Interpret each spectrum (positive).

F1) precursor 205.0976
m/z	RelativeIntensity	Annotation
188.0710	100	C11H10NO2+
205.0976	30	C11H13N2O2+ (precursor)
146.0607	26	C9H8NO+
189.0736	9
144.0804	6	C10H10N+
118.0656	6	C8H8N+
159.0918	5	C10H11N2+
Assignment: Tryptophan, C11H12N2O2, [M+H]+, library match (level 2). SMILES NC(Cc1c[nH]c2ccccc12)C(=O)O Ambiguous: O=C(O)CNCc1c[nH]c2ccccc12 fits too. Belongs to Organoheterocyclic compounds / Indoles and derivatives. Retention 172 s.

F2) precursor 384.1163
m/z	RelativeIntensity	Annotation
252.0744	100	C11H12N2O5+•
384.1159	84	C14H18N5O8+ (precursor)
162.0778	19	C7H8N5+
253.0747	13
234.0626	11
192.0522	9
136.0610	9
206.0671	5	C8H8N5O2+
188.0555	4
Assignment: [M+H]+, C14H17N5O8, O=C(O)CC(Nc1ncnc2c1ncn2C1OC(CO)C(O)C1O)C(=O)O, S-N6-succinyladenosine [level 2]. Class: Purine nucleosides. Retention 197 s.

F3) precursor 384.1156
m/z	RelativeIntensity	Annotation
252.0733	100
384.1143	68	C14H18N5O8+ (precursor)
162.0778	17	C7H8N5+
188.0572	13
234.0624	12	C9H8N5O3+
192.0512	12	C7H6N5O2+
136.0630	10
253.0767	7
206.0679	5
Assignment: [M+H]+, C14H17N5O8, c1nc2c(NC(CC(=O)O)C(=O)O)ncnc2n1C1OC(CO)C(O)C1O, S-N6-succinyladenosine [level 2]. Compound class: Nucleosides, nucleotides, and analogues > Purine nucleosides. Retention 198 s.

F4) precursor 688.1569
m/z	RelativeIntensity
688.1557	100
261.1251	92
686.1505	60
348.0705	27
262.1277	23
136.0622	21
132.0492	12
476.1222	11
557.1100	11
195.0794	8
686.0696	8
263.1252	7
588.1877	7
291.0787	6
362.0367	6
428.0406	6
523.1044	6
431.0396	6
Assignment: Best structure, with high confidence: 3'-Dephosphocoenzyme A, CC(C)(COP(=O)(O)OP(=O)(O)OCC1OC(n2cnc3c(N)ncnc32)C(O)C1O)C(O)C(=O)NCCC(=O)NCCS (C21H35N7O13P2S, [M+H]+). Class: Purine nucleotides. Retention 203 s.
Chance of each structure for C21H35N7O13P2S [M+H]+: 3'-Dephosphocoenzyme A, CC(C)(COP(=O)(O)OP(=O)(O)OCC1OC(n2cnc3c(N)ncnc32)C(O)C1O)C(O)C(=O)NCCC(=O)NCCS (1.00); none of these (0.00)

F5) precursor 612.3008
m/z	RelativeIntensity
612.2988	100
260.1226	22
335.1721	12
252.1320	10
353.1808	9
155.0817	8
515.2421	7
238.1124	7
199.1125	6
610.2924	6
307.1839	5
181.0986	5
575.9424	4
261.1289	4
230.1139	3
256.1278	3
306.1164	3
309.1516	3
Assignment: Unknown. Retention 204 s.

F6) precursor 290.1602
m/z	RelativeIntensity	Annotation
290.1599	100	C13H24NO6+ (precursor)
85.0280	11	C4H5O2+
129.0544	6	C6H9O3+
101.0240	4	C4H5O3+
284.0764	3
130.0526	3
144.1017	3	C7H14NO2+
185.0403	3
231.0890	2
132.1026	2
232.0513	2
273.1058	2
256.0155	2
147.0624	1
255.9790	1
84.0423	1
261.0734	1
288.1959	1
Assignment: Lipid: CAR 6:1;O2 (C13H23NO6, [M+H]+). Retention 205 s.

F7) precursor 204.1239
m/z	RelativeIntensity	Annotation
158.1177	100	C8H16NO2+
86.0966	46	C5H12N+
204.1233	22	C9H18NO4+ (precursor)
139.0007	15
186.0136	11
159.1048	9
112.0218	8
158.0700	8
160.0035	8
188.0744	7
137.9711	7
165.0262	7
179.0451	7
195.1094	7
97.9951	7
186.1081	6
183.0193	6
201.0627	6
Assignment: Ion formula C9H18NO4+; adduct and structure open. Class: Carboxylic acids and derivatives. Retention 251 s.

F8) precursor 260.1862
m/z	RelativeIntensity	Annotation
260.1864	100	C13H26NO4+ (precursor)
85.0289	17	C4H5O2+
201.1126	8	C10H17O4+
158.9957	3
144.1049	2
195.0163	1
99.0800	1	C6H11O+
98.9717	1
226.7478	1
218.0402	1
219.0218	1
104.1093	1
198.0263	1
246.7732	1
Assignment: Ion formula C13H26NO4+; adduct and structure open. Class: Fatty Acyls. Retention 260 s.

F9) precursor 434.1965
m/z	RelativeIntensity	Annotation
434.1964	100	C18H32N3O7S+ (precursor)
305.1538	48
287.1434	36
159.0838	29	C8H15OS+
179.0481	25
359.1662	21	C15H25N3O7+•
202.1252	11	C10H20NOS+
243.1009	10
162.0205	8
127.1124	7	C8H15O+
233.0599	7
360.1673	7
116.0149	6	C4H6NOS+
308.0866	5
244.1011	5	C11H18NO3S+
288.1382	5
307.1617	4
383.1140	4
Assignment: C18H32N3O7S+; most likely C18H31N3O7S as [M+H]+. No structure assigned. Class: Carboxylic acids and derivatives. Retention 286 s.
Chance of each structure for C18H31N3O7S [M+H]+: CCCCCC(=O)CCSCC(NC(=O)CCC(N)C(=O)O)C(=O)NCC(=O)O (in silico) (0.19); none of these (0.81)

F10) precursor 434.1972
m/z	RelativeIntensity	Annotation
434.1936	100	C18H32N3O7S+ (precursor)
305.1549	40
287.1435	38
159.0829	27	C8H15OS+
202.1241	20	C10H20NOS+
359.1617	18	C16H27N2O5S+
179.0478	14
243.1015	12
76.0229	9
233.0561	8	C11H9N2O4+
162.0222	8	C5H8NO3S+
288.1280	7	C16H20N2OS+•
127.1151	6
383.1150	6
184.1169	5
360.1695	5	C16H28N2O5S+•
308.0972	5
432.6714	4
Assignment: C18H32N3O7S+; most likely C18H31N3O7S as [M+H]+. No structure assigned. Class: Carboxylic acids and derivatives. Retention 287 s.
Chance of each structure for C18H31N3O7S [M+H]+: CCCCCC(=O)CCSCC(NC(=O)CCC(N)C(=O)O)C(=O)NCC(=O)O (in silico) (0.19); none of these (0.81)

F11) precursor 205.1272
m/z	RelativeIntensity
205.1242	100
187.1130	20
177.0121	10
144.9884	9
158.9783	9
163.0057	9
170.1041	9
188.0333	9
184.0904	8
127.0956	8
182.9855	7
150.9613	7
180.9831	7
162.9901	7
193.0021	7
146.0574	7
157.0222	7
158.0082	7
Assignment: Unassigned. Retention 314 s.

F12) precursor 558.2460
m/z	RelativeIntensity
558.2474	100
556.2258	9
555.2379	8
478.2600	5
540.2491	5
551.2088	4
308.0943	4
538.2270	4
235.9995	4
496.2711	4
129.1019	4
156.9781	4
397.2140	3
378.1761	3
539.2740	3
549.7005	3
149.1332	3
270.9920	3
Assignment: No annotation. Retention 338 s.

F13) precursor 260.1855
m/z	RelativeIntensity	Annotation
197.1153	100	C11H17O3+
243.1590	77	C13H23O4+
225.1483	62	C13H21O3+
127.1130	57
109.1010	52	C8H13+
179.1050	45	C11H15O2+
198.1200	11
244.1630	9
155.1065	9	C9H15O2+
137.0991	9
159.0068	8
110.0923	7
180.1062	6
161.0983	6
218.9627	6
126.9981	5
131.0087	5
177.0150	5
Assignment: C13H26NO4+; most likely C13H22O4 as [M+NH4]+. No structure assigned. Retention 363 s.

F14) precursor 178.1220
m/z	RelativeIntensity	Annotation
178.1220	100	C11H16NO+ (precursor)
119.0482	9	C8H7O+
121.0638	9	C8H9O+
136.0291	9
175.0740	8
91.0536	7	C7H7+
151.1129	6
117.0686	5	C9H9+
131.0858	5	C10H11+
137.0935	3
Assignment: Ion formula C11H16NO+; adduct and structure open. Retention 363 s.

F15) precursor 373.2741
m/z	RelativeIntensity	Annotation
355.2617	100	C24H35O2+
373.2727	74	C24H37O3+ (precursor)
356.2679	17
175.1584	15
227.1482	13
159.1139	12
193.1265	11
337.2487	11
161.1313	11	C12H17+
341.3726	10
133.1042	10
135.1163	10	C10H15+
199.1523	9
318.3699	9
319.1747	8
111.1176	8	C8H15+
371.1893	7
297.0581	7
Assignment: Ion formula C24H37O3+; adduct and structure open. Class: Steroids and steroid derivatives. Retention 377 s.

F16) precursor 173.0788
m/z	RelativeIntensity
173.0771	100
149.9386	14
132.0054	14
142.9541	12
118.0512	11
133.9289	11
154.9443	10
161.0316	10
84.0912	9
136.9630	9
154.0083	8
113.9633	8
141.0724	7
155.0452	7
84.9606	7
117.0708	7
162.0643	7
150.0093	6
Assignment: Not annotated. Retention 393 s.

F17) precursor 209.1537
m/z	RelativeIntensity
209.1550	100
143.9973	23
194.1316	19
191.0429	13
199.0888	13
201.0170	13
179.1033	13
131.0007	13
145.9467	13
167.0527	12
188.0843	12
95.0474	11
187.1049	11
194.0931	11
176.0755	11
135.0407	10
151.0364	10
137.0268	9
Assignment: No annotation. Retention 417 s.

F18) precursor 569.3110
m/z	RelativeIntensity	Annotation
471.3448	100	C28H48NaO4+
453.3321	78
472.3506	46
489.3517	32	C28H50NaO5+
454.3422	19
551.2994	17	C28H48NaO7S+
566.2858	17
569.3122	11	C28H50NaO8S+ (precursor)
567.3031	9
471.2957	8
491.2706	6
473.3437	6
419.2429	5
490.3639	5
105.0810	5
271.1562	5
483.2500	5
439.2521	5	C24H39O5S+
Assignment: C28H50NaO8S+; most likely C28H50O8S as [M+Na]+. No structure assigned. Class: Steroids and steroid derivatives. Retention 419 s.

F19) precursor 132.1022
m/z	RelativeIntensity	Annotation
86.0973	100	C5H12N+
132.1011	100	C6H14NO2+ (precursor)
115.9614	11
121.0271	9
116.0345	8
120.0047	7
Assignment: C6H14NO2+; most likely C6H13NO2 as [M+H]+. No structure assigned. Class: Carboxylic acids and derivatives. Retention 438 s.
Chance of each structure for C6H13NO2 [M+H]+: Isoleucine, CCC(C)C(N)C(=O)O (0.27); Leucine, CC(C)CC(N)C(=O)O (0.05); none of these (0.68)

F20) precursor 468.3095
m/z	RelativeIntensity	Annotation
184.0743	100	C12H10NO+
468.3086	92	C22H47NO7P+ (precursor)
104.1081	29
185.0751	8
463.2395	8
124.9991	7	C2H6O4P+
179.0499	7
450.3006	5
285.2512	5
105.1087	5
Assignment: Ion formula C22H47NO7P+; adduct and structure open. Class: Glycerophospholipids. Retention 463 s.

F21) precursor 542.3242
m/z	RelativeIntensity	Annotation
542.3239	100	C28H49NO7P+ (precursor)
184.0736	43
104.1073	12	C5H14NO+
125.0005	4	C2H6O4P+
524.3151	2	C28H47NO6P+
359.2559	2	C23H35O3+
185.0766	2
Assignment: Lipid: LPC 20:5 (C28H48NO7P, [M+H]+). Double-bond position and branching are not determined. Retention 471 s.

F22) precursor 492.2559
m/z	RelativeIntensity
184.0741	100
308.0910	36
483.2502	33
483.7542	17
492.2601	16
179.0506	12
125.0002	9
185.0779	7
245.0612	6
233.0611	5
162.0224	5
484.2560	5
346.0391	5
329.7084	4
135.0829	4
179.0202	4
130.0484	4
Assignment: Unknown. Retention 472 s.

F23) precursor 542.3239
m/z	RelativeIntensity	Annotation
542.3241	100	C28H49NO7P+ (precursor)
184.0736	40
104.1071	16	C5H14NO+
125.0009	4
524.3084	2	C28H47NO6P+
185.0763	2
258.1095	2	C8H21NO6P+
Assignment: Fragments are those of a lysophosphatidylcholine. Mass fits LPC 20:5, C28H48NO7P, as [M+H]+. The chain is known only by its carbons and double bonds. Retention 472 s.

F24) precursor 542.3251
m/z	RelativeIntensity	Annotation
542.3240	100	C28H49NO7P+ (precursor)
184.0736	39
104.1067	18	C5H14NO+
540.3065	6
124.9997	4	C2H6O4P+
524.3111	3	C28H47NO6P+
481.2307	3
86.0975	2
185.0769	2
359.2570	2	C23H35O3+
Assignment: lysophosphatidylcholine; LPC 20:5; C28H48NO7P; [M+H]+. Retention 474 s.

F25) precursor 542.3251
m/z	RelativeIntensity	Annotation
184.0742	100	C12H10NO+
542.3236	98	C28H49NO7P+ (precursor)
104.1074	36	C5H14NO+
540.2998	32
481.2329	26
498.5066	19
411.0229	17
308.0937	9
483.7007	9
185.0684	9
321.9332	7
508.6600	7
287.2387	6
349.8092	6
434.1733	6
211.9738	6
433.4828	6
451.4845	6
Assignment: Fragments are those of a lysophosphatidylcholine. Mass fits LPC 20:5, C28H48NO7P, as [M+H]+. Retention 475 s.

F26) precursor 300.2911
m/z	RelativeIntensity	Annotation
282.2784	100	C18H36NO+
252.2713	42
107.0830	14
234.0943	10
283.2842	10
210.9695	9
278.9994	9
295.8018	9
121.0653	8
185.9269	8
220.0328	8
285.0779	8
258.2282	8
180.8966	7
162.9494	7
265.2658	7
167.0901	6
200.9461	6
Assignment: Ion formula C18H38NO2+; adduct and structure open. Retention 476 s.

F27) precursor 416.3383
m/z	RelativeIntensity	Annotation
416.3378	100	C23H46NO5+ (precursor)
85.0275	13	C4H5O2+
119.0858	12	C9H11+
144.1024	5	C7H14NO2+
145.0490	5	C6H9O4+
397.3033	4
281.1360	3
362.7820	2
337.2711	2	C21H37O3+
389.1896	2
133.0666	2
325.2508	2
379.3009	2
291.1219	2
401.3054	2
335.1544	2
339.2487	2
327.1078	2
Assignment: acylcarnitine; CAR 16:0;O; C23H45NO5; [M+H]+. Retention 479 s.

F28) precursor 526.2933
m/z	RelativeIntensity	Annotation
385.2747	100	C25H37O3+
526.2923	30	C27H45NO7P+ (precursor)
386.2800	25
95.0867	4
387.2778	4
Assignment: lysophosphatidylethanolamine; LPE 22:6; C27H44NO7P; [M+H]+. Retention 488 s.

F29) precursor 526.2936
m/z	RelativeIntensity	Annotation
526.2927	100	C27H45NO7P+ (precursor)
385.2749	31	C25H37O3+
508.2833	20	C27H43NO6P+
386.2781	9
524.2736	6
354.2819	5
509.2852	5
481.2350	3	C25H38O7P+
311.2365	2	C22H31O+
216.0641	2	C12H10NO3+
387.2825	2
198.0521	2	C5H13NO5P+
173.0205	2	C3H10O6P+
483.2484	1	C25H40O7P+
119.0860	1	C9H11+
133.1011	1	C10H13+
Assignment: Level 3: LPE 22:6 | C27H44NO7P | [M+H]+. The chain is known only by its carbons and double bonds. Retention 491 s.

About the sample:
Species: Mus musculus
MS platform: maXis
This injection: health: autism spectrum disorder model
Dataset: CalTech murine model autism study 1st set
